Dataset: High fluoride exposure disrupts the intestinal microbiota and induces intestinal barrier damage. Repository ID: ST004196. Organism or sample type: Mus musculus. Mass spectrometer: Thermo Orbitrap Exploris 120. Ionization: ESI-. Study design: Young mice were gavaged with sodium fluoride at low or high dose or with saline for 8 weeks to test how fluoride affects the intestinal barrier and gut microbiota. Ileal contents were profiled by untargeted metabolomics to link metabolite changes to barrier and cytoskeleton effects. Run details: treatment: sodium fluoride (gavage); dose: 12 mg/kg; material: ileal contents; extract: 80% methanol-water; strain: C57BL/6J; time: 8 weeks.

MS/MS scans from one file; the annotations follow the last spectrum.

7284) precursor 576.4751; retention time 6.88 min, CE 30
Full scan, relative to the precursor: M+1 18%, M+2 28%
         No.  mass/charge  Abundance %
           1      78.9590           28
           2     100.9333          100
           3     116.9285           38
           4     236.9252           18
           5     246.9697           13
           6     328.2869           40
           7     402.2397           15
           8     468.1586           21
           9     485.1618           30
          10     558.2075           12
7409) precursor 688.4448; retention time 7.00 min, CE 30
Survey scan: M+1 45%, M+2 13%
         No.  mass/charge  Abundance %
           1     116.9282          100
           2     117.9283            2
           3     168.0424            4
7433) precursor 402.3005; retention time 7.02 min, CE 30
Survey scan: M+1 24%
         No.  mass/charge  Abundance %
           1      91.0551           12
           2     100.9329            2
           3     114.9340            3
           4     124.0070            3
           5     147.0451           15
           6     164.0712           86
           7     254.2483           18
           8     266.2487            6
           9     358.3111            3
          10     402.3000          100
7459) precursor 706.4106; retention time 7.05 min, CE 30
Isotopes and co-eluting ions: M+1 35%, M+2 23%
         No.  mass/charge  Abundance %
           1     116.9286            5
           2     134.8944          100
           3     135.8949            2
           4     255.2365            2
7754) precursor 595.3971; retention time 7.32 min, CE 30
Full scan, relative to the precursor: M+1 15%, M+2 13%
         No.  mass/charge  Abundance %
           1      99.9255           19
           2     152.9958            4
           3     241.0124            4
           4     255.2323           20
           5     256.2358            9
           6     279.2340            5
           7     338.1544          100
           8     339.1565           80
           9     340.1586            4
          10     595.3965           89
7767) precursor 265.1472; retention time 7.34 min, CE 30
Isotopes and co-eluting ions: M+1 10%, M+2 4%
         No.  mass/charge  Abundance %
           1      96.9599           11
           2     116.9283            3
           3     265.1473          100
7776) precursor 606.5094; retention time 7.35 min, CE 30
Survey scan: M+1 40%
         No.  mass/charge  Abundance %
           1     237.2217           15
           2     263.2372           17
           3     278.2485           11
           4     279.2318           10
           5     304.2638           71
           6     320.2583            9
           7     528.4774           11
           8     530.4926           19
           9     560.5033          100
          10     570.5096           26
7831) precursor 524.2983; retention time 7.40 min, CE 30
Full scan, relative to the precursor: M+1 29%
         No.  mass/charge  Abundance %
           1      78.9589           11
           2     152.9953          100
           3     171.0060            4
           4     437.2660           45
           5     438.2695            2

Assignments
7284 (576.4751): Unknown.
7409 (688.4448): Unassigned.
7433 (402.3005): [M-H]- of C25H41NO3: Phe-C16:0, CCCCCCCCCCCCCCCC(=O)NC(Cc1ccccc1)C(=O)O, or an isomer much like it.
Ranked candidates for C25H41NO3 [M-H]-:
- Phe-C16:0, CCCCCCCCCCCCCCCC(=O)NC(Cc1ccccc1)C(=O)O (95%)
- not listed (5%)
7459 (706.4106): Unassigned.
7754 (595.3971): No annotation.
7767 (265.1472): [M-H]- of C12H26O4S: Dodecyl sulfate, CCCCCCCCCCCCOS(=O)(=O)O, or an isomer much like it.
Ranked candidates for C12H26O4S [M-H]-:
- Dodecyl sulfate, CCCCCCCCCCCCOS(=O)(=O)O (91%)
- not listed (9%)
7776 (606.5094): Fragment formulas: 560.5033 C36H66NO3-, 530.4926 C35H64NO2-, 304.2638 C20H34NO-. Composition C37H68NO5-; not identified further. (p = 1.00)
7831 (524.2983): The precursor loses C3H5NO2 (a serine residue) to 437.2660. Diagnostic: 152.9953 glycerophosphate minus water, 78.9589 metaphosphate. [M-H]- of LPS 18:0, C24H48NO9P; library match, given at the level the spectrum supports.
